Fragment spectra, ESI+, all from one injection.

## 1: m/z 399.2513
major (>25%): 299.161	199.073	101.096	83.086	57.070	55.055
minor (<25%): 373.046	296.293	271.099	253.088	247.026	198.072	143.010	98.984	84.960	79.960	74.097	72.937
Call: [M+H]+ of C18H39O7P: Tri(butoxyethyl)phosphate, CCCCOCCOP(=O)(OCCOCCCC)OCCOCCCC, or an isomer much like it. Observed at 0.1 min.
Assigned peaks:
  55.055 C4H7+
  57.070 C4H9+
  83.086 C6H11+
  98.984 H4O4P+
  101.096 C6H13O+
  143.010 C2H8O5P+
  199.073 C6H16O5P+
  299.161 C12H28O6P+
Structure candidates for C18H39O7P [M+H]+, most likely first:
  Tri(butoxyethyl)phosphate, CCCCOCCOP(=O)(OCCOCCCC)OCCOCCCC: 48%
  not listed: 52%

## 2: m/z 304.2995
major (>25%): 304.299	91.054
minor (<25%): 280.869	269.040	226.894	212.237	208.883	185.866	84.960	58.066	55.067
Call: [M]+ of C21H38N: Benzododecinium, CCCCCCCCCCCC[N+](C)(C)Cc1ccccc1, or an isomer much like it. Likely class: Benzene and substituted derivatives. Observed at 0.5 min.
Assigned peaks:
  58.066 C3H8N+
  91.054 C7H7+
  212.237 C14H30N+ (C7H8 lost)
  304.299 C21H38N+ precursor
Structure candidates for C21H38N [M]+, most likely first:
  Benzododecinium, CCCCCCCCCCCC[N+](C)(C)Cc1ccccc1: 47%
  not listed: 53%

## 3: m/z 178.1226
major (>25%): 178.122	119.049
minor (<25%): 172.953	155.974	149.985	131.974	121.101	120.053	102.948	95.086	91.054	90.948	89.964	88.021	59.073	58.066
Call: Composition C11H16NO+; not identified further. Observed at 0.7 min.
Assigned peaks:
  58.066 C3H8N+
  91.054 C7H7+ (C4H9NO lost)
  119.049 C8H7O+ (C3H9N lost)
  178.122 C11H16NO+ precursor
Structure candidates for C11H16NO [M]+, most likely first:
  (3-formylphenyl)methyl-trimethylazanium, C[N+](C)(C)Cc1cccc(C=O)c1: 17%
  (2-formylphenyl)methyl-trimethylazanium, C[N+](C)(C)Cc1ccccc1C=O: 17%
  trimethyl(phenacyl)azanium, C[N+](C)(C)CC(=O)c1ccccc1: 16%
  (4-formylphenyl)methyl-trimethylazanium, C[N+](C)(C)Cc1ccc(C=O)cc1: 4%
  not listed: 46%

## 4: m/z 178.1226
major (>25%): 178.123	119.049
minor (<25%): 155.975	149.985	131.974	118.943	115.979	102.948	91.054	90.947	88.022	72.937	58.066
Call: Composition C11H16NO+; not identified further. Observed at 1.4 min.
Assigned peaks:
  58.066 C3H8N+
  91.054 C7H7+ (C4H9NO lost)
  119.049 C8H7O+ (C3H9N lost)
  178.123 C11H16NO+ precursor
Structure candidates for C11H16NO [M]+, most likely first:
  (2-formylphenyl)methyl-trimethylazanium, C[N+](C)(C)Cc1ccccc1C=O: 30%
  (3-formylphenyl)methyl-trimethylazanium, C[N+](C)(C)Cc1cccc(C=O)c1: 27%
  trimethyl(phenacyl)azanium, C[N+](C)(C)CC(=O)c1ccccc1: 10%
  (4-formylphenyl)methyl-trimethylazanium, C[N+](C)(C)Cc1ccc(C=O)cc1: 8%
  not listed: 25%

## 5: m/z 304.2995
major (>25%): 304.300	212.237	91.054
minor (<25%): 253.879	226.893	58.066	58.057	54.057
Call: [M]+ of C21H38N: Benzododecinium, CCCCCCCCCCCC[N+](C)(C)Cc1ccccc1, or an isomer much like it. Likely class: Benzene and substituted derivatives. Observed at 1.8 min.
Assigned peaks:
  58.066 C3H8N+
  91.054 C7H7+
  212.237 C14H30N+ (C7H8 lost)
  304.300 C21H38N+ precursor
Structure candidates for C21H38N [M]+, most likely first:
  Benzododecinium, CCCCCCCCCCCC[N+](C)(C)Cc1ccccc1: 48%
  not listed: 52%

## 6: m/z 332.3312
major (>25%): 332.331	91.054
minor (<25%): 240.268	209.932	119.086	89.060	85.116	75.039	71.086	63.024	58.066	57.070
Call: Composition C23H42N+; not identified further. Observed at 1.9 min.
Assigned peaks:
  57.070 C4H9+
  58.066 C3H8N+
  71.086 C5H11+
  91.054 C7H7+
  119.086 C9H11+
  240.268 C16H34N+ (C7H8 lost)
  332.331 C23H42N+ precursor

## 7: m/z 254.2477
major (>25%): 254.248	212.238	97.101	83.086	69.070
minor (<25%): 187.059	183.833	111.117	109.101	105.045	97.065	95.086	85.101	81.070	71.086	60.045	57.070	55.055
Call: C16H32NO+; most likely C16H31NO as [M+H]+. No structure assigned. Observed at 2.1 min.
Assigned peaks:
  55.055 C4H7+
  57.070 C4H9+
  60.045 C2H6NO+
  69.070 C5H9+
  71.086 C5H11+
  81.070 C6H9+
  83.086 C6H11+
  85.101 C6H13+
  95.086 C7H11+
  97.065 C6H9O+
  97.101 C7H13+
  109.101 C8H13+
  111.117 C8H15+
  212.238 C14H30N+ (C2H2O lost)
  254.248 C16H32NO+ precursor

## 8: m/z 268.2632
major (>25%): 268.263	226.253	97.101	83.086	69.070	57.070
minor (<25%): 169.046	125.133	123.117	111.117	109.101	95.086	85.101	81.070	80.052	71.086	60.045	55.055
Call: Composition C17H34NO+; not identified further. Observed at 2.1 min.
Assigned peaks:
  55.055 C4H7+
  57.070 C4H9+
  60.045 C2H6NO+
  69.070 C5H9+
  71.086 C5H11+
  81.070 C6H9+
  83.086 C6H11+
  85.101 C6H13+
  95.086 C7H11+
  97.101 C7H13+
  109.101 C8H13+
  111.117 C8H15+
  123.117 C9H15+
  125.133 C9H17+
  226.253 C15H32N+ (C2H2O lost)
  268.263 C17H34NO+ precursor

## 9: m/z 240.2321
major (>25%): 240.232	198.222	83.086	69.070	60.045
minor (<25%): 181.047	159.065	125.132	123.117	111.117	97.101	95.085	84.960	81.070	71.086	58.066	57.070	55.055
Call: Composition C15H30NO+; not identified further. Observed at 2.1 min.
Assigned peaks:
  55.055 C4H7+
  57.070 C4H9+
  58.066 C3H8N+
  60.045 C2H6NO+
  69.070 C5H9+
  71.086 C5H11+
  81.070 C6H9+
  83.086 C6H11+
  95.085 C7H11+
  97.101 C7H13+
  111.117 C8H15+
  123.117 C9H15+
  125.132 C9H17+
  198.222 C13H28N+ (C2H2O lost)
  240.232 C15H30NO+ precursor

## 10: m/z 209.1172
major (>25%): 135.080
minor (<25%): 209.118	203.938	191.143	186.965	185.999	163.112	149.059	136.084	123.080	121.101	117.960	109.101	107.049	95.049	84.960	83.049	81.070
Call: Composition C12H17O3+; not identified further. Observed at 2.1 min.
Assigned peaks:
  81.070 C6H9+
  107.049 C7H7O+
  135.080 C9H11O+ (C3H6O2 lost)
  149.059 C9H9O2+ (C3H8O lost)
  209.118 C12H17O3+ precursor

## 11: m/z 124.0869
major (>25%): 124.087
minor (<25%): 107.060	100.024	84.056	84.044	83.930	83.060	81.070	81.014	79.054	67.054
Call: Composition C6H10N3+; not identified further. Observed at 2.2 min.
Assigned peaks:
  67.054 C5H7+ (CH3N3 lost)
  83.060 C4H7N2+ (C2H3N lost)
  84.056 C3H6N3+ (C3H4 lost)
  107.060 C6H7N2+ (NH3 lost)
  124.087 C6H10N3+ precursor

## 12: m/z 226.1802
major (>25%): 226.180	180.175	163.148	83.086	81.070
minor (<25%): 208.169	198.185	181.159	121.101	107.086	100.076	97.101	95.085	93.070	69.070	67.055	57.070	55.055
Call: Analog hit: FA 13:1;O2 | [M+H-H2O]+ | delta -0.9840 | +HN -O. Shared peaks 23, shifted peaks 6. Ion formula C13H24NO2+. Suggests O replaced by NH (such as acid to amide). The scaffold is a hypothesis. Observed at 2.2 min.
Assigned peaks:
  55.055 C4H7+
  57.070 C4H9+
  67.055 C5H7+
  69.070 C5H9+
  81.070 C6H9+
  83.086 C6H11+
  93.070 C7H9+
  95.085 C7H11+
  97.101 C7H13+
  100.076 C5H10NO+
  107.086 C8H11+
  121.101 C9H13+
  163.148 C12H19+ (CH5NO2 lost)
  180.175 C12H22N+ (CH2O2 lost)
  181.159 C12H21O+ (CH3NO lost)
  226.180 C13H24NO2+ precursor

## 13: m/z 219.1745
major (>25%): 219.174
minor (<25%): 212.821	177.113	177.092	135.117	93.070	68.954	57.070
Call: Composition C15H23O+; not identified further. Observed at 2.2 min.
Assigned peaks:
  57.070 C4H9+
  93.070 C7H9+
  135.117 C10H15+ (C5H8O lost)
  219.174 C15H23O+ precursor

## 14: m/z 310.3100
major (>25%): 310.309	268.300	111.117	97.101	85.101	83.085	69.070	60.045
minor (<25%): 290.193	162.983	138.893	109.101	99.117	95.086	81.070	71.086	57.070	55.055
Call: Composition C20H40NO+; not identified further. Observed at 2.3 min.
Assigned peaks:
  55.055 C4H7+
  57.070 C4H9+
  60.045 C2H6NO+
  69.070 C5H9+
  71.086 C5H11+
  81.070 C6H9+
  83.085 C6H11+
  85.101 C6H13+
  95.086 C7H11+
  97.101 C7H13+
  99.117 C7H15+
  109.101 C8H13+
  111.117 C8H15+
  268.300 C18H38N+ (C2H2O lost)
  310.309 C20H40NO+ precursor
Structure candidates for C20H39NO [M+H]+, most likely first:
  N-[(Z)-octadec-9-enyl]acetamide, CCCCCCCCC=CCCCCCCCCNC(C)=O: 30%
  not listed: 70%

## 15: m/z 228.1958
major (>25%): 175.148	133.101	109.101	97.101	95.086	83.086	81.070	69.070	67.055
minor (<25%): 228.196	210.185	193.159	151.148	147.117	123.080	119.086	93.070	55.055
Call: Composition C13H26NO2+; not identified further. Observed at 2.3 min.
Assigned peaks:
  55.055 C4H7+
  67.055 C5H7+
  69.070 C5H9+
  81.070 C6H9+
  83.086 C6H11+
  93.070 C7H9+
  95.086 C7H11+
  97.101 C7H13+
  109.101 C8H13+
  119.086 C9H11+
  123.080 C8H11O+
  133.101 C10H13+ (C3H13NO2 lost)
  147.117 C11H15+ (C2H11NO2 lost)
  151.148 C11H19+ (C2H7NO2 lost)
  175.148 C13H19+ (2 H2O + NH3 lost)
  193.159 C13H21O+ (H2O + NH3 lost)
  210.185 C13H24NO+ (H2O lost)
  228.196 C13H26NO2+ precursor

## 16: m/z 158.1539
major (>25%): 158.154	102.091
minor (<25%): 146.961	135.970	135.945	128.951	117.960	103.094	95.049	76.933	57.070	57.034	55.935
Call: C9H20NO+; most likely C9H19NO as [M+H]+. No structure assigned. Observed at 2.3 min.
Assigned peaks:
  57.070 C4H9+
  102.091 C5H12NO+ (C4H8 lost)
  158.154 C9H20NO+ precursor

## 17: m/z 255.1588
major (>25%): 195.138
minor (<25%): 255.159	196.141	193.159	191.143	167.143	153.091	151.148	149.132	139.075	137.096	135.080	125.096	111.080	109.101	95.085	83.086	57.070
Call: Composition C14H23O4+; not identified further. Observed at 2.3 min.
Assigned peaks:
  57.070 C4H9+
  95.085 C7H11+
  109.101 C8H13+
  137.096 C9H13O+
  139.075 C8H11O2+
  149.132 C11H17+
  151.148 C11H19+
  167.143 C11H19O+ (C3H4O3 lost)
  193.159 C13H21O+ (CH2O3 lost)
  195.138 C12H19O2+ (C2H4O2 lost)
  255.159 C14H23O4+ precursor

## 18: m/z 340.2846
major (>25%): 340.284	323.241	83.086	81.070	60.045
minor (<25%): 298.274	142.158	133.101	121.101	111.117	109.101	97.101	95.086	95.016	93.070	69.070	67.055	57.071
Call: Composition C20H38NO3+; not identified further. Observed at 2.3 min.
Assigned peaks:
  57.071 C4H9+
  60.045 C2H6NO+
  67.055 C5H7+
  69.070 C5H9+
  81.070 C6H9+
  83.086 C6H11+
  93.070 C7H9+
  95.086 C7H11+
  97.101 C7H13+
  109.101 C8H13+
  111.117 C8H15+
  121.101 C9H13+
  133.101 C10H13+
  142.158 C9H20N+
  298.274 C18H36NO2+ (C2H2O lost)
  340.284 C20H38NO3+ precursor

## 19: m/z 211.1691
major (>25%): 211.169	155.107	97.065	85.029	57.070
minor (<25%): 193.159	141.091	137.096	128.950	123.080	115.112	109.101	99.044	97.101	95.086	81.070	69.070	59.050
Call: C13H23O2+; most likely C13H22O2 as [M+H]+. No structure assigned. Observed at 2.5 min.
Assigned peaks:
  57.070 C4H9+
  59.050 C3H7O+
  69.070 C5H9+
  81.070 C6H9+
  85.029 C4H5O2+
  95.086 C7H11+
  97.065 C6H9O+
  97.101 C7H13+
  99.044 C5H7O2+
  109.101 C8H13+
  115.112 C7H15O+ (C6H8O lost)
  123.080 C8H11O+ (C5H12O lost)
  137.096 C9H13O+ (C4H10O lost)
  141.091 C8H13O2+ (C5H10 lost)
  155.107 C9H15O2+ (C4H8 lost)
  193.159 C13H21O+ (H2O lost)
  211.169 C13H23O2+ precursor

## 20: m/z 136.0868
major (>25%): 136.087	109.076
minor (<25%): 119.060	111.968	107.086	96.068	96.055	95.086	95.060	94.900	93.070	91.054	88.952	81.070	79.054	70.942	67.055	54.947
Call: Composition C7H10N3+; not identified further. Observed at 2.5 min.
Assigned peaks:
  67.055 C5H7+ (C2H3N3 lost)
  79.054 C6H7+ (CH3N3 lost)
  81.070 C6H9+ (CHN3 lost)
  95.060 C5H7N2+ (C2H3N lost)
  96.055 C4H6N3+ (C3H4 lost)
  109.076 C6H9N2+ (HCN lost)
  119.060 C7H7N2+ (NH3 lost)
  136.087 C7H10N3+ precursor

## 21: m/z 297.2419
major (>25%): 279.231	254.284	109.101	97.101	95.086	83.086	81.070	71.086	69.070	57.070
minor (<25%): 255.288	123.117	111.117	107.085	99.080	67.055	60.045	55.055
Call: Composition C18H33O3+; not identified further. Observed at 2.5 min.
Assigned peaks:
  55.055 C4H7+
  57.070 C4H9+
  67.055 C5H7+
  69.070 C5H9+
  71.086 C5H11+
  81.070 C6H9+
  83.086 C6H11+
  95.086 C7H11+
  97.101 C7H13+
  99.080 C6H11O+
  107.085 C8H11+
  109.101 C8H13+
  111.117 C8H15+
  123.117 C9H15+
  279.231 C18H31O2+ (H2O lost)

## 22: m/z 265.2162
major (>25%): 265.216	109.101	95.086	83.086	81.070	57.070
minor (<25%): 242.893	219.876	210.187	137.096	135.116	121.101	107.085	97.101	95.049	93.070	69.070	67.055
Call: Composition C17H29O2+; not identified further. Observed at 2.5 min.
Assigned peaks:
  57.070 C4H9+
  67.055 C5H7+
  69.070 C5H9+
  81.070 C6H9+
  83.086 C6H11+
  93.070 C7H9+
  95.049 C6H7O+
  95.086 C7H11+
  97.101 C7H13+
  107.085 C8H11+
  109.101 C8H13+
  121.101 C9H13+
  135.116 C10H15+
  137.096 C9H13O+
  265.216 C17H29O2+ precursor
Structure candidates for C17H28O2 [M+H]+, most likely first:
  3,7,11-Trimethyl-2,6,10-dodecatrienyl acetate, CC(=O)OCC=C(C)CCC=C(C)CCC=C(C)C: 12%
  not listed: 88%

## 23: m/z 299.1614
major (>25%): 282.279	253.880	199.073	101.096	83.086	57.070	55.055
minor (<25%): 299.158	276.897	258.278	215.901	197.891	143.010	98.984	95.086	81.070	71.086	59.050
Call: C12H27O6P, [M+H]+: Bis(2-butoxyethyl) hydrogen phosphate or an isomer (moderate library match). CCCCOCCOP(=O)(O)OCCOCCCC. Observed at 2.6 min.
Assigned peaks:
  55.055 C4H7+
  57.070 C4H9+
  59.050 C3H7O+
  83.086 C6H11+
  98.984 H4O4P+
  101.096 C6H13O+
  143.010 C2H8O5P+
  199.073 C6H16O5P+

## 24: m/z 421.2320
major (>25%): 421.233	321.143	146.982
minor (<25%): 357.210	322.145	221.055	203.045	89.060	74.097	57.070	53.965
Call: C18H39NaO7P+; most likely C18H39O7P as [M+Na]+. No structure assigned. Likely class: Organic phosphoric acids and derivatives. Observed at 2.6 min.
Assigned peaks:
  57.070 C4H9+
  89.060 C4H9O2+
  146.982 C2H5NaO4P+
  203.045 C6H13NaO4P+
  221.055 C6H15NaO5P+
  321.143 C12H27NaO6P+
  421.233 C18H39NaO7P+ precursor

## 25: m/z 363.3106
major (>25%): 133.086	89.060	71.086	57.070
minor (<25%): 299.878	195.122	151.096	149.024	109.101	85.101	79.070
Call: [M+H]+ of C20H42O5. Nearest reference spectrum 3,6,9,12-Tetraoxatetracosan-1-ol, OCCOCCOCCOCCOCCCCCCCCCCCC; the fit is partial, so an isomer is as likely. The spectrum does not place double bonds or branches. Observed at 2.7 min.
Assigned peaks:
  57.070 C4H9+
  71.086 C5H11+
  85.101 C6H13+
  151.096 C6H15O4+
  195.122 C8H19O5+

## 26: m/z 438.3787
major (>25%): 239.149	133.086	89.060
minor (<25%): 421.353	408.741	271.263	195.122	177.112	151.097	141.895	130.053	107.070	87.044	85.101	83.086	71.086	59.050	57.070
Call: C23H52NO6+; most likely C23H48O6 as [M+NH4]+. No structure assigned. Observed at 2.7 min.
Assigned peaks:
  57.070 C4H9+
  71.086 C5H11+
  85.101 C6H13+
  151.097 C6H15O4+
  239.149 C10H23O6+
  421.353 C23H49O6+ (NH3 lost)
Structure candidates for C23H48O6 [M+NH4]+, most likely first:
  2-[2-[2-[2-(2-tridecoxyethoxy)ethoxy]ethoxy]ethoxy]ethanol, CCCCCCCCCCCCCOCCOCCOCCOCCOCCO: 30%
  not listed: 70%

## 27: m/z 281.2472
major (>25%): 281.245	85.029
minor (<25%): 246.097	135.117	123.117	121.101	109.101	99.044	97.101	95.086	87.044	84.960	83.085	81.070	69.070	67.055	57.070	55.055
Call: Composition C18H33O2+; not identified further. Observed at 2.8 min.
Assigned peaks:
  55.055 C4H7+
  57.070 C4H9+
  67.055 C5H7+
  69.070 C5H9+
  81.070 C6H9+
  83.085 C6H11+
  85.029 C4H5O2+
  87.044 C4H7O2+
  95.086 C7H11+
  97.101 C7H13+
  99.044 C5H7O2+
  109.101 C8H13+
  121.101 C9H13+
  123.117 C9H15+
  135.117 C10H15+
  281.245 C18H33O2+ precursor
Structure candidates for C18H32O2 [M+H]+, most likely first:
  CCCCCCCCCCCCC1CC(=O)C=C(C)O1 (in silico): 13%
  5,5-dihexylcyclohexane-1,3-dione, CCCCCCC1(CCCCCC)CC(=O)CC(=O)C1: 7%
  not listed: 80%

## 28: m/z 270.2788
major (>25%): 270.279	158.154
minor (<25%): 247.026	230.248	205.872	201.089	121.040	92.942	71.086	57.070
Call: C17H36NO+; most likely C17H35NO as [M+H]+. No structure assigned. Observed at 2.8 min.
Assigned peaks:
  57.070 C4H9+
  71.086 C5H11+
  158.154 C9H20NO+
  230.248 C14H32NO+ (C3H4 lost)
  270.279 C17H36NO+ precursor
Structure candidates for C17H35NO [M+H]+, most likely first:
  N,N-bis(2-ethylhexyl)formamide, CCCCC(CC)CN(C=O)CC(CC)CCCC: 15%
  N,N-dioctylformamide, CCCCCCCCN(C=O)CCCCCCCC: 6%
  N-octylnonanamide, CCCCCCCCNC(=O)CCCCCCCC: 4%
  not listed: 75%

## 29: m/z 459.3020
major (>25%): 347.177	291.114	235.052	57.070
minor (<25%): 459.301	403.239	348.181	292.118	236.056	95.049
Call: C28H44O3P+; most likely C28H43O3P as [M+H]+. No structure assigned. Observed at 2.9 min.
Assigned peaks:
  57.070 C4H9+
  235.052 C12H12O3P+
  291.114 C16H20O3P+
  347.177 C20H28O3P+
  403.239 C24H36O3P+ (C4H8 lost)
  459.301 C28H44O3P+ precursor
Structure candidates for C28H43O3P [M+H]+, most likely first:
  bis(2,4-ditert-butylphenyl) hydrogen phosphite, CC(C)(C)c1ccc(OP(O)Oc2ccc(C(C)(C)C)cc2C(C)(C)C)c(C(C)(C)C)c1: 30%
  bis(3,5-ditert-butylphenyl) hydrogen phosphite, CC(C)(C)c1cc(OP(O)Oc2cc(C(C)(C)C)cc(C(C)(C)C)c2)cc(C(C)(C)C)c1: 3%
  bis(3,4-ditert-butylphenyl) hydrogen phosphite, CC(C)(C)c1ccc(OP(O)Oc2ccc(C(C)(C)C)c(C(C)(C)C)c2)cc1C(C)(C)C: 3%
  not listed: 64%

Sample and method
Acquired on: Q Exactive
This injection: run type: blank
Title: ABX 3D Mouse Plates 22-28
Tags: 3DMouse
Accession: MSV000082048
